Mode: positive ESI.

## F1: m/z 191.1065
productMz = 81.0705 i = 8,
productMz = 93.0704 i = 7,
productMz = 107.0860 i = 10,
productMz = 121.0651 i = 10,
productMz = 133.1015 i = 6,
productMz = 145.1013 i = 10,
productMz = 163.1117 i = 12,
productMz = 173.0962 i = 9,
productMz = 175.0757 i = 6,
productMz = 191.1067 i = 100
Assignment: The ion is C12H15O2+. Observed at 9.2 min.
Fragment ions: 81.0705 C6H9+; 93.0704 C7H9+ (C5H6O2 lost); 107.0860 C8H11+ (C4H4O2 lost); 121.0651 C8H9O+ (C4H6O lost); 133.1015 C10H13+ (C2H2O2 lost); 145.1013 C11H13+ (CH2O2 lost); 163.1117 C11H15O+ (CO lost); 173.0962 C12H13O+ (H2O lost); 175.0757 C11H11O2+ (CH4 lost); 191.1067 precursor

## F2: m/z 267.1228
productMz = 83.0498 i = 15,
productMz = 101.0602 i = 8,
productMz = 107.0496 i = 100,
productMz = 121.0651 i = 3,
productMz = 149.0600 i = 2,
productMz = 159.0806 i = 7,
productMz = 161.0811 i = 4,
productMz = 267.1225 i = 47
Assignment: The ion is C14H19O5+. Observed at 9.3 min.
Fragment ions: 83.0498 C5H7O+; 101.0602 C5H9O2+; 107.0496 C7H7O+; 159.0806 C11H11O+; 161.0811 C7H13O4+; 267.1225 precursor

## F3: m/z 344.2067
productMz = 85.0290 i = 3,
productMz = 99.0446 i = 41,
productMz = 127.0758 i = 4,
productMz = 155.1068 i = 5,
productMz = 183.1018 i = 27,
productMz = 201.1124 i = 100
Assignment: The ion is C17H30NO6+. Observed at 9.4 min.
Fragment ions: 99.0446 C5H7O2+; 127.0758 C7H11O2+; 155.1068 C9H15O2+; 183.1018 C10H15O3+; 201.1124 C10H17O4+

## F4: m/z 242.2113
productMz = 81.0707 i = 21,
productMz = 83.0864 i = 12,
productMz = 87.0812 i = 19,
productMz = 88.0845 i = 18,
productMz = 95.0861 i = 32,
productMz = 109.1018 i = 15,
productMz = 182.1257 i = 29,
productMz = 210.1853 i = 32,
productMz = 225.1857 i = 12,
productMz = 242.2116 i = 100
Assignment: The ion is C14H28NO2+. Observed at 9.4 min.
Fragment ions: 81.0707 C6H9+; 83.0864 C6H11+; 87.0812 C5H11O+; 95.0861 C7H11+; 109.1018 C8H13+; 210.1853 C13H24NO+ (CH4O lost); 225.1857 C14H25O2+ (NH3 lost); 242.2116 precursor

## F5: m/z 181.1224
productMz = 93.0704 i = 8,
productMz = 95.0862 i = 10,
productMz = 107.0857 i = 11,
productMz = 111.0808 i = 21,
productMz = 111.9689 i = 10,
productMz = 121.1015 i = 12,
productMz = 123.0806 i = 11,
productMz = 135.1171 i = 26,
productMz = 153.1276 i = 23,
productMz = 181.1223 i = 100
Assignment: The ion is C11H17O2+. Observed at 9.4 min.
Fragment ions: 93.0704 C7H9+ (C4H8O2 lost); 95.0862 C7H11+ (C4H6O2 lost); 107.0857 C8H11+ (C3H6O2 lost); 111.0808 C7H11O+ (C4H6O lost); 121.1015 C9H13+ (C2H4O2 lost); 123.0806 C8H11O+ (C3H6O lost); 135.1171 C10H15+ (CH2O2 lost); 153.1276 C10H17O+ (CO lost); 181.1223 precursor

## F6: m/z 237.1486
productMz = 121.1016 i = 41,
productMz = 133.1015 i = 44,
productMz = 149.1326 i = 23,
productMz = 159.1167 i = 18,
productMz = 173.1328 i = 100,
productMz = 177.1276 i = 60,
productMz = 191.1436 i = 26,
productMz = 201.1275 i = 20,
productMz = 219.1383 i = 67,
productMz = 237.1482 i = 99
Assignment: Level 3: related to the [M+H]+ ion of Damsin, C=C1C(=O)OC2C1CCC(C)C1CCC(=O)C12C, with -C (-12.0000 Da). Likely C14H20O3, observed as [M+H]+. Treat the relationship as a lead only. Observed at 9.4 min.
Fragment ions: 121.1016 C9H13+; 133.1015 C10H13+; 149.1326 C11H17+ (C3H4O3 lost); 159.1167 C12H15+ (C2H6O3 lost); 173.1328 C13H17+ (CH2O2 + H2O lost); 177.1276 C12H17O+ (C2H4O2 lost); 191.1436 C13H19O+ (CH2O2 lost); 201.1275 C14H17O+ (2 H2O lost); 219.1383 C14H19O2+ (H2O lost); 237.1482 precursor

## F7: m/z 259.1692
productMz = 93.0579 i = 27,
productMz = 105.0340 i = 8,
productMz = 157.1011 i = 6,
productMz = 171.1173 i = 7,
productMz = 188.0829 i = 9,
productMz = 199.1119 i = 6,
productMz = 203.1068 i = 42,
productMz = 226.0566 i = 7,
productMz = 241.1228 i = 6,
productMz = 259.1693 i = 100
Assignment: The ion is C17H23O2+. Observed at 9.5 min.
Fragment ions: 105.0340 C7H5O+; 157.1011 C12H13+; 171.1173 C13H15+ (C4H8O2 lost); 188.0829 C12H12O2+•; 199.1119 C14H15O+ (C3H8O lost); 203.1068 C13H15O2+ (C4H8 lost); 259.1693 precursor
Ranked candidates for C17H22O2 [M+H]+: 0.12 geranyl benzoate, CC(C)=CCCC(C)=CCOC(=O)c1ccccc1; 0.88 none of these

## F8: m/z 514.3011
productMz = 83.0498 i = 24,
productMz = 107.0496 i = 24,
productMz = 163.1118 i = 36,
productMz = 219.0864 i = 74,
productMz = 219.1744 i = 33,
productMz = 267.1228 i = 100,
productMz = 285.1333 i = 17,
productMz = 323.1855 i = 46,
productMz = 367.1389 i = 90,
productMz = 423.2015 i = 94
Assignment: Likely formula C26H40O9 ([M+NH4]+, ion C26H44NO9+). Class: Benzene and substituted derivatives. Observed at 9.5 min.
Fragment ions: 83.0498 C5H7O+; 107.0496 C7H7O+; 163.1118 C11H15O+; 219.0864 C9H15O6+; 219.1744 C15H23O+; 267.1228 C14H19O5+; 285.1333 C14H21O6+; 323.1855 C18H27O5+
Ranked candidates for C26H40O9 [M+NH4]+: 0.17 CC(C)(C)c1cc(CCC(=O)OCC(CO)(CO)COC(=O)CCC(=O)O)cc(C(C)(C)C)c1O (in silico); 0.83 none of these

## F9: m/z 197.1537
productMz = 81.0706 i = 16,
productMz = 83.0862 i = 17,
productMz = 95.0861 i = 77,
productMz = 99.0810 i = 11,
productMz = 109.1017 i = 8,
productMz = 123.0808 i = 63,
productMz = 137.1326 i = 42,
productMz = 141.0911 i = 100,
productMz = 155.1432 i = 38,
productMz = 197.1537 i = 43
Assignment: The ion is C12H21O2+. Observed at 9.6 min.
Fragment ions: 81.0706 C6H9+; 83.0862 C6H11+; 95.0861 C7H11+; 99.0810 C6H11O+ (C6H10O lost); 109.1017 C8H13+ (C4H8O2 lost); 123.0808 C8H11O+ (C4H10O lost); 137.1326 C10H17+ (C2H4O2 lost); 141.0911 C8H13O2+ (C4H8 lost); 155.1432 C10H19O+ (C2H2O lost); 197.1537 precursor

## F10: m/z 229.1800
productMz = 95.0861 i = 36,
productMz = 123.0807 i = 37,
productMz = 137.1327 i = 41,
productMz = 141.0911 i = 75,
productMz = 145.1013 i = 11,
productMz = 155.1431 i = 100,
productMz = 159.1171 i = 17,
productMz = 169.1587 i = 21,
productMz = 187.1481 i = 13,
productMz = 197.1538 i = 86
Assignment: Likely formula C13H24O3 ([M+H]+, ion C13H25O3+). Observed at 9.6 min.
Fragment ions: 95.0861 C7H11+; 123.0807 C8H11O+; 137.1327 C10H17+ (C3H8O3 lost); 141.0911 C8H13O2+ (C5H12O lost); 145.1013 C11H13+ (C2H12O3 lost); 155.1431 C10H19O+ (C3H6O2 lost); 159.1171 C12H15+ (CH10O3 lost); 169.1587 C11H21O+ (C2H4O2 lost); 197.1538 C12H21O2+ (CH4O lost)

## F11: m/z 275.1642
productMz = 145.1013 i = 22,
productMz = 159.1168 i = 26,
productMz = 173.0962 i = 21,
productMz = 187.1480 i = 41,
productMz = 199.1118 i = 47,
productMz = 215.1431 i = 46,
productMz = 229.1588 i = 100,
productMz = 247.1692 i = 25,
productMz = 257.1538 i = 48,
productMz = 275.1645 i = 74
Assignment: The ion is C17H23O3+. Observed at 9.6 min.
Fragment ions: 145.1013 C11H13+; 159.1168 C12H15+; 173.0962 C12H13O+; 187.1480 C14H19+ (C3H4O3 lost); 199.1118 C14H15O+ (C3H8O2 lost); 215.1431 C15H19O+ (C2H4O2 lost); 229.1588 C16H21O+ (CH2O2 lost); 257.1538 C17H21O2+ (H2O lost); 275.1645 precursor

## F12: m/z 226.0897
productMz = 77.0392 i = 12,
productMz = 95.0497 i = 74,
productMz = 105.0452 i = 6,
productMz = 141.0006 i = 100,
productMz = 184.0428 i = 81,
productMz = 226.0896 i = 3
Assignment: Likely formula C11H15NO2S ([M+H]+, ion C11H16NO2S+). Observed at 9.7 min.
Fragment ions: 77.0392 C6H5+; 95.0497 C6H7O+; 141.0006 C6H5O2S+ (C5H11N lost); 184.0428 C8H10NO2S+ (C3H6 lost); 226.0896 precursor
Ranked candidates for C11H15NO2S [M+H]+: 0.10 N-pent-4-en-2-ylbenzenesulfonamide, C=CCC(C)NS(=O)(=O)c1ccccc1; 0.90 none of these

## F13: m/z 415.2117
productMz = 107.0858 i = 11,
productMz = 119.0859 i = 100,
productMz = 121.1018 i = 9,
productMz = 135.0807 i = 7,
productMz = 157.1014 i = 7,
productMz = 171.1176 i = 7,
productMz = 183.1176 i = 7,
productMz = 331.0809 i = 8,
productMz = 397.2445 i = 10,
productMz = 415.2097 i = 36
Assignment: The ion is C24H31O6+. Observed at 9.7 min.
Fragment ions: 107.0858 C8H11+; 119.0859 C9H11+; 121.1018 C9H13+; 135.0807 C9H11O+; 157.1014 C12H13+; 171.1176 C13H15+; 183.1176 C14H15+; 415.2097 precursor

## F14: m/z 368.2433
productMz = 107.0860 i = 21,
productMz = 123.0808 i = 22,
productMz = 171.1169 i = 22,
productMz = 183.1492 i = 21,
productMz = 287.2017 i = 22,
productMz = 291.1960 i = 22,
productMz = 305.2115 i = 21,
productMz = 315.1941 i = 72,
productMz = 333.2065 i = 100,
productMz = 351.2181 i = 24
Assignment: Likely formula C20H30O5 ([M+NH4]+, ion C20H34NO5+). Observed at 9.8 min.
Fragment ions: 107.0860 C8H11+; 123.0808 C8H11O+; 171.1169 C13H15+; 287.2017 C19H27O2+ (CH7NO3 lost); 291.1960 C18H27O3+ (C2H7NO2 lost); 305.2115 C19H29O3+ (CH5NO2 lost); 333.2065 C20H29O4+ (H2O + NH3 lost); 351.2181 C20H31O5+ (NH3 lost)

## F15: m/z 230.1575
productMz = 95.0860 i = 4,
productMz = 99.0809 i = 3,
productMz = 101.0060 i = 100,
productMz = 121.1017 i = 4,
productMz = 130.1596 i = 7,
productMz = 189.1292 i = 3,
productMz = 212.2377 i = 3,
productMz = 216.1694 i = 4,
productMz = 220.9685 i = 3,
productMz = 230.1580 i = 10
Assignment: The ion is C12H24NOS+. Observed at 9.9 min.
Fragment ions: 95.0860 C7H11+; 101.0060 C4H5OS+; 130.1596 C8H20N+ (C4H4OS lost); 230.1580 precursor

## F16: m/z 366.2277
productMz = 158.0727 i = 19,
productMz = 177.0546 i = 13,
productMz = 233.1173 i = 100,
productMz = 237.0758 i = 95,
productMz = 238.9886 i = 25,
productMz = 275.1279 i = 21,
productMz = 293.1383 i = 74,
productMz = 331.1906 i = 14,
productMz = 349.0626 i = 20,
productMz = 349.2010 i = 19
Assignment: Likely formula C20H28O5 ([M+NH4]+, ion C20H32NO5+). Observed at 9.9 min.
Fragment ions: 158.0727 C11H10O+•; 177.0546 C10H9O3+; 233.1173 C14H17O3+; 237.0758 C12H13O5+; 331.1906 C20H27O4+ (H2O + NH3 lost); 349.2010 C20H29O5+ (NH3 lost)

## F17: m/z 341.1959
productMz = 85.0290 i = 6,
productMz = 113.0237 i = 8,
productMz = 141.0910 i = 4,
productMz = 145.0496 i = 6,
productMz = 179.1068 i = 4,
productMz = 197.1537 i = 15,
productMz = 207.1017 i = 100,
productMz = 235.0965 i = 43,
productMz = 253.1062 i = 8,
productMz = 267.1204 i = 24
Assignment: Likely formula C18H28O6 ([M+H]+, ion C18H29O6+). Observed at 9.9 min.
Fragment ions: 85.0290 C4H5O2+; 113.0237 C5H5O3+; 145.0496 C6H9O4+; 197.1537 C12H21O2+; 207.1017 C12H15O3+

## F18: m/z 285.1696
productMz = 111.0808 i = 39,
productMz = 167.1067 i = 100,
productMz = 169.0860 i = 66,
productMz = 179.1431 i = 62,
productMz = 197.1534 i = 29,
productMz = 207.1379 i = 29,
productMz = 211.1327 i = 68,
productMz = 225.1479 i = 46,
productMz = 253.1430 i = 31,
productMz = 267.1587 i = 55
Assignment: Likely formula C15H24O5 ([M+H]+, ion C15H25O5+). Observed at 9.9 min.
Fragment ions: 111.0808 C7H11O+; 167.1067 C10H15O2+; 169.0860 C9H13O3+; 179.1431 C12H19O+; 197.1534 C12H21O2+ (C3H4O3 lost); 207.1379 C13H19O2+ (C2H6O3 lost)

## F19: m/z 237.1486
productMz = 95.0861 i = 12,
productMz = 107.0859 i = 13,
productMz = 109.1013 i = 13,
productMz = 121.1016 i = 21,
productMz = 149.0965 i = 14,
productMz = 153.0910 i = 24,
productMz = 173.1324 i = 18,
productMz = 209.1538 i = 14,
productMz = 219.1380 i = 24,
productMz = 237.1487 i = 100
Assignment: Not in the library, but it fragments like Terrecyclic Acid (C=C1C(=O)CC2C3CCC(C(=O)O)C12CC3(C)C) offset by -12.0000 = -C. So [M+H]+ of C14H20O3. The formula is firmer than the structure. Observed at 10.0 min.
Fragment ions: 95.0861 C7H11+; 107.0859 C8H11+; 109.1013 C8H13+; 121.1016 C9H13+; 149.0965 C10H13O+ (C4H8O2 lost); 153.0910 C9H13O2+ (C5H8O lost); 173.1324 C13H17+ (CH2O2 + H2O lost); 209.1538 C13H21O2+ (CO lost); 219.1380 C14H19O2+ (H2O lost); 237.1487 precursor

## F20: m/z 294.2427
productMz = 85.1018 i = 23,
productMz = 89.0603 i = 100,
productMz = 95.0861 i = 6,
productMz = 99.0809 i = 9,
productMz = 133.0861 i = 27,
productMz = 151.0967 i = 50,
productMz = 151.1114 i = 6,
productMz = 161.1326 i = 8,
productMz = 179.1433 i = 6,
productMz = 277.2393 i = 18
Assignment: The ion is C18H32NO2+. Observed at 10.0 min.
Fragment ions: 85.1018 C6H13+; 95.0861 C7H11+; 99.0809 C6H11O+; 151.1114 C10H15O+; 161.1326 C12H17+; 179.1433 C12H19O+

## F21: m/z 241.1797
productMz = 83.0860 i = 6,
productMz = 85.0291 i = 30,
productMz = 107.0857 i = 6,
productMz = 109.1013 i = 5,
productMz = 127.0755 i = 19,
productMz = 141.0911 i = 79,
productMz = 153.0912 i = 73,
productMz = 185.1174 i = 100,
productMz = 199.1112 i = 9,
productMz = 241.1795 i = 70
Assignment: The ion is C14H25O3+. Observed at 10.0 min.
Fragment ions: 83.0860 C6H11+; 85.0291 C4H5O2+; 107.0857 C8H11+; 109.1013 C8H13+; 127.0755 C7H11O2+; 141.0911 C8H13O2+; 153.0912 C9H13O2+ (C5H12O lost); 185.1174 C10H17O3+ (C4H8 lost); 241.1795 precursor

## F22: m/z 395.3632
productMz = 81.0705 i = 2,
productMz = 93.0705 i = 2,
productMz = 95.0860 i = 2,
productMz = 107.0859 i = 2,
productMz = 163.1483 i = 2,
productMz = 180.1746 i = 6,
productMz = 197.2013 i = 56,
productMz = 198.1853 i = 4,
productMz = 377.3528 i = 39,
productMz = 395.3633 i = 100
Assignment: Tentative composition C24H47N2O2+. Observed at 10.1 min.
Fragment ions: 81.0705 C6H9+; 180.1746 C12H22N+; 197.2013 C12H25N2+; 198.1853 C12H24NO+; 377.3528 C24H45N2O+ (H2O lost); 395.3633 precursor

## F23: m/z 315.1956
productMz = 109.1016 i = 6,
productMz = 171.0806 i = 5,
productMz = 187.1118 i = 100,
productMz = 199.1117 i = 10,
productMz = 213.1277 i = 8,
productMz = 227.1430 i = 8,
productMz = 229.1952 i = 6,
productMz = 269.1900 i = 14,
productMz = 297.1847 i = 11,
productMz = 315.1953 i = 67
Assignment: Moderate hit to 1,4a-dimethyl-9-oxo-7-propan-2-yl-3,4,10,10a-tetrahydro-2H-phenanthrene-1-carboxylic acid, CC(C)c1ccc2c(c1)C(=O)CC1C(C)(C(=O)O)CCCC21C; C20H26O3 as [M+H]+. The formula is firmer than the structure. Observed at 10.1 min.
Fragment ions: 171.0806 C12H11O+; 187.1118 C13H15O+; 199.1117 C14H15O+; 213.1277 C15H17O+; 227.1430 C16H19O+ (C4H8O2 lost); 315.1953 precursor

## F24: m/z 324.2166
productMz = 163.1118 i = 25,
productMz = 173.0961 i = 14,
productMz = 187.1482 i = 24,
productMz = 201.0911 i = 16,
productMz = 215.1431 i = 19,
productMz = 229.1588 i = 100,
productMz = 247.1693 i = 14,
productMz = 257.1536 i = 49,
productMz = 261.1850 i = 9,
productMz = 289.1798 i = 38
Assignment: Likely formula C18H26O4 ([M+NH4]+, ion C18H30NO4+). Observed at 10.3 min.
Fragment ions: 163.1118 C11H15O+; 173.0961 C12H13O+; 187.1482 C14H19+; 215.1431 C15H19O+; 229.1588 C16H21O+ (C2H9NO3 lost); 247.1693 C16H23O2+ (C2H7NO2 lost); 261.1850 C17H25O2+ (CH5NO2 lost)

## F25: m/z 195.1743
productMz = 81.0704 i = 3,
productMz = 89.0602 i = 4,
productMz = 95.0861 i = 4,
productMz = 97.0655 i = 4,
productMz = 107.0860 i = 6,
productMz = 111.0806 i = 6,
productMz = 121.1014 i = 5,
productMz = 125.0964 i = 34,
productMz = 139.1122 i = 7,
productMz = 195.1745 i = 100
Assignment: Likely formula C13H22O ([M+H]+, ion C13H23O+). Observed at 10.3 min.
Fragment ions: 81.0704 C6H9+; 95.0861 C7H11+; 97.0655 C6H9O+ (C7H14 lost); 107.0860 C8H11+ (C5H12O lost); 111.0806 C7H11O+ (C6H12 lost); 121.1014 C9H13+ (C4H10O lost); 125.0964 C8H13O+ (C5H10 lost); 139.1122 C9H15O+ (C4H8 lost); 195.1745 precursor

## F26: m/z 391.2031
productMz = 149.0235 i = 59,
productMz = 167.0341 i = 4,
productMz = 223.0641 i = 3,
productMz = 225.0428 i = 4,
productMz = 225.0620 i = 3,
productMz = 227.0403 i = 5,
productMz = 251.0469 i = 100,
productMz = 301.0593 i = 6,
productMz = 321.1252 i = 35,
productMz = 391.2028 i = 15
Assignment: Likely formula C22H31O4P ([M+H]+, ion C22H32O4P+). Class: Organic phosphoric acids and derivatives. Observed at 10.5 min.
Fragment ions: 251.0469 C12H12O4P+; 321.1252 C17H22O4P+ (C5H10 lost); 391.2028 precursor

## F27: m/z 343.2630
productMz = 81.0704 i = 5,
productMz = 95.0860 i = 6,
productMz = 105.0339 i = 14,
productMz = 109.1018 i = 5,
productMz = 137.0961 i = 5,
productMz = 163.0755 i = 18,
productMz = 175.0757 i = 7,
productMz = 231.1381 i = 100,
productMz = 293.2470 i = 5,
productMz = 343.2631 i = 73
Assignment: The ion is C23H35O2+. Observed at 10.5 min.
Fragment ions: 81.0704 C6H9+; 95.0860 C7H11+; 105.0339 C7H5O+; 109.1018 C8H13+; 137.0961 C9H13O+; 163.0755 C10H11O2+; 175.0757 C11H11O2+; 231.1381 C15H19O2+; 343.2631 precursor

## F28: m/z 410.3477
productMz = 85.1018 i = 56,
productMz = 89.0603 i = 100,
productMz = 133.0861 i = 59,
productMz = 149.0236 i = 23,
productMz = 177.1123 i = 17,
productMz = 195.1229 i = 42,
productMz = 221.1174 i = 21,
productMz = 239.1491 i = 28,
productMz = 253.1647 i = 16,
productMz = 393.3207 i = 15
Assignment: Likely formula C21H44O6 ([M+NH4]+, ion C21H48NO6+). Observed at 10.6 min.
Fragment ions: 85.1018 C6H13+; 195.1229 C8H19O5+; 239.1491 C10H23O6+; 253.1647 C11H25O6+
Ranked candidates for C21H44O6 [M+NH4]+: 0.11 2-[2-[2-[2-(2-undecoxyethoxy)ethoxy]ethoxy]ethoxy]ethanol, CCCCCCCCCCCOCCOCCOCCOCCOCCO; 0.06 CCCCCCCCCCOCC(C)OCCOCCOCCOCCO (in silico); 0.05 CCCCCCCCCCOCCCOCCOCCOCCOCCO (in silico); 0.78 none of these

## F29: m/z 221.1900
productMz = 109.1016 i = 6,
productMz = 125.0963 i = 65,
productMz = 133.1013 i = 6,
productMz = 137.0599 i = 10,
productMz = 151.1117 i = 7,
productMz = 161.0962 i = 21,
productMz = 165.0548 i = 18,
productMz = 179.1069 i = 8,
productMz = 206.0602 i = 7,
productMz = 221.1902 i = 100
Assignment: Likely formula C15H24O ([M+H]+, ion C15H25O+). Observed at 10.6 min.
Fragment ions: 109.1016 C8H13+; 125.0963 C8H13O+ (C7H12 lost); 133.1013 C10H13+ (C5H12O lost); 151.1117 C10H15O+ (C5H10 lost); 221.1902 precursor

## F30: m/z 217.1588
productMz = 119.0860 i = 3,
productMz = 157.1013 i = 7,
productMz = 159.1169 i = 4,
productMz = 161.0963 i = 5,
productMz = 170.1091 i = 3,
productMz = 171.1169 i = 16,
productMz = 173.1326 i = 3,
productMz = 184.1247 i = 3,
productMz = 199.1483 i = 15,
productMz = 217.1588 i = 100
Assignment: The ion is C15H21O+. Observed at 10.6 min.
Fragment ions: 119.0860 C9H11+ (C6H10O lost); 157.1013 C12H13+ (C3H8O lost); 159.1169 C12H15+ (C3H6O lost); 161.0963 C11H13O+ (C4H8 lost); 170.1091 C13H14+•; 171.1169 C13H15+ (C2H6O lost); 173.1326 C13H17+ (C2H4O lost); 184.1247 C14H16+•; 199.1483 C15H19+ (H2O lost); 217.1588 precursor

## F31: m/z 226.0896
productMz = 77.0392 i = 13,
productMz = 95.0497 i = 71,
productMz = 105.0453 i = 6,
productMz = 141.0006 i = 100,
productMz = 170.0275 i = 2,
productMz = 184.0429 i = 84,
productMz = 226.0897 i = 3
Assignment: Likely formula C11H15NO2S ([M+H]+, ion C11H16NO2S+). Observed at 10.6 min.
Fragment ions: 77.0392 C6H5+; 95.0497 C6H7O+; 141.0006 C6H5O2S+ (C5H11N lost); 184.0429 C8H10NO2S+ (C3H6 lost); 226.0897 precursor
Ranked candidates for C11H15NO2S [M+H]+: 0.10 N-pent-4-en-2-ylbenzenesulfonamide, C=CCC(C)NS(=O)(=O)c1ccccc1; 0.90 none of these

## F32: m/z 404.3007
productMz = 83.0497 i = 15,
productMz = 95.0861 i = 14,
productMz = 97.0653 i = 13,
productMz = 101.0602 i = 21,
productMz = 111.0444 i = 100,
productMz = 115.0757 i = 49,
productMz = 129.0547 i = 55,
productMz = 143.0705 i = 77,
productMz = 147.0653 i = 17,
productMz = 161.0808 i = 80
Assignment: Likely formula C21H38O6 ([M+NH4]+, ion C21H42NO6+). Observed at 10.9 min.
Fragment ions: 83.0497 C5H7O+; 95.0861 C7H11+; 97.0653 C6H9O+; 101.0602 C5H9O2+; 111.0444 C6H7O2+; 115.0757 C6H11O2+; 129.0547 C6H9O3+; 143.0705 C7H11O3+; 147.0653 C6H11O4+; 161.0808 C7H13O4+

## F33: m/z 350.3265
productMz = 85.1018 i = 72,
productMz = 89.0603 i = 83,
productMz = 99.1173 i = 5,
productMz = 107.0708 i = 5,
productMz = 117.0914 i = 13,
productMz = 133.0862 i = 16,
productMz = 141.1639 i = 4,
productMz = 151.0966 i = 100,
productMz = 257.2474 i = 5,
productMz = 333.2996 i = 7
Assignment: Likely formula C19H40O4 ([M+NH4]+, ion C19H44NO4+). Observed at 11.1 min.
Fragment ions: 85.1018 C6H13+; 99.1173 C7H15+; 107.0708 C4H11O3+; 117.0914 C6H13O2+; 151.0966 C6H15O4+
Ranked candidates for C19H40O4 [M+NH4]+: 0.46 2-[2-(2-tridecoxyethoxy)ethoxy]ethanol, CCCCCCCCCCCCCOCCOCCOCCO; 0.05 2-[2-[2-(11-methyldodecoxy)ethoxy]ethoxy]ethanol, CC(C)CCCCCCCCCCOCCOCCOCCO; 0.03 CCCCCCCCCCCCOCCCOCCOCCO (in silico); 0.46 none of these

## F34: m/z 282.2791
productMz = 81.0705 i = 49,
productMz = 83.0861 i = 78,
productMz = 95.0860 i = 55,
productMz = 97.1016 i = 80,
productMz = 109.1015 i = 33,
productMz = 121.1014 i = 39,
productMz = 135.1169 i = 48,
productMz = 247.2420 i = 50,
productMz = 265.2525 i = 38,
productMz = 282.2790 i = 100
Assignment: The ion is C18H36NO+. Observed at 11.2 min.
Fragment ions: 81.0705 C6H9+; 83.0861 C6H11+; 95.0860 C7H11+; 97.1016 C7H13+; 109.1015 C8H13+; 121.1014 C9H13+; 135.1169 C10H15+; 247.2420 C18H31+ (H2O + NH3 lost); 282.2790 precursor

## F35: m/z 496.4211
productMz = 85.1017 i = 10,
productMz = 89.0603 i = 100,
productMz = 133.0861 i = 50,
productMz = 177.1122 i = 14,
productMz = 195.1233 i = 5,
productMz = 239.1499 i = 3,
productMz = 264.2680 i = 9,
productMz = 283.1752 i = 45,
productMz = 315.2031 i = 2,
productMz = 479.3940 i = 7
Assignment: Likely formula C26H54O7 ([M+NH4]+, ion C26H58NO7+). Class: Organooxygen compounds. Observed at 11.2 min.
Fragment ions: 85.1017 C6H13+; 195.1233 C8H19O5+; 283.1752 C12H27O7+
Ranked candidates for C26H54O7 [M+NH4]+: 0.30 3,6,9,12,15,18-Hexaoxadotriacontan-1-ol, CCCCCCCCCCCCCCOCCOCCOCCOCCOCCOCCO; 0.07 CCCCCCCCCCCCC(C)OCCOCCOCCOCCOCCOCCO (in silico); 0.63 none of these

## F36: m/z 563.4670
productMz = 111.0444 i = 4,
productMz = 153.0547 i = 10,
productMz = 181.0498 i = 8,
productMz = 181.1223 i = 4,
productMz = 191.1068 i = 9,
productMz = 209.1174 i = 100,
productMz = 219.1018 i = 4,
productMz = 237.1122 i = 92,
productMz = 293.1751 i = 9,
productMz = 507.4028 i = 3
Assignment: The ion is C35H63O5+. Observed at 11.4 min.
Fragment ions: 111.0444 C6H7O2+; 153.0547 C8H9O3+; 181.0498 C9H9O4+; 181.1223 C11H17O2+; 191.1068 C12H15O2+; 209.1174 C12H17O3+; 219.1018 C13H15O3+; 237.1122 C13H17O4+; 293.1751 C17H25O4+

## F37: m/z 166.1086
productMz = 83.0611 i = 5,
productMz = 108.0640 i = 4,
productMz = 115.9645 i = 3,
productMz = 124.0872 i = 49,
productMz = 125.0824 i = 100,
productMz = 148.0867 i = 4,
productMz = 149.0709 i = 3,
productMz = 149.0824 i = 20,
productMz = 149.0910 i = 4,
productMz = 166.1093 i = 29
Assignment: The ion is C7H12N5+. Observed at 13.1 min.
Fragment ions: 83.0611 C4H7N2+ (C3H5N3 lost); 124.0872 C6H10N3+ (CH2N2 lost); 125.0824 C5H9N4+ (C2H3N lost); 149.0824 C7H9N4+ (NH3 lost); 166.1093 precursor

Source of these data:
Source given for the study: environmental samples
MS platform: Q Exactive
Preparation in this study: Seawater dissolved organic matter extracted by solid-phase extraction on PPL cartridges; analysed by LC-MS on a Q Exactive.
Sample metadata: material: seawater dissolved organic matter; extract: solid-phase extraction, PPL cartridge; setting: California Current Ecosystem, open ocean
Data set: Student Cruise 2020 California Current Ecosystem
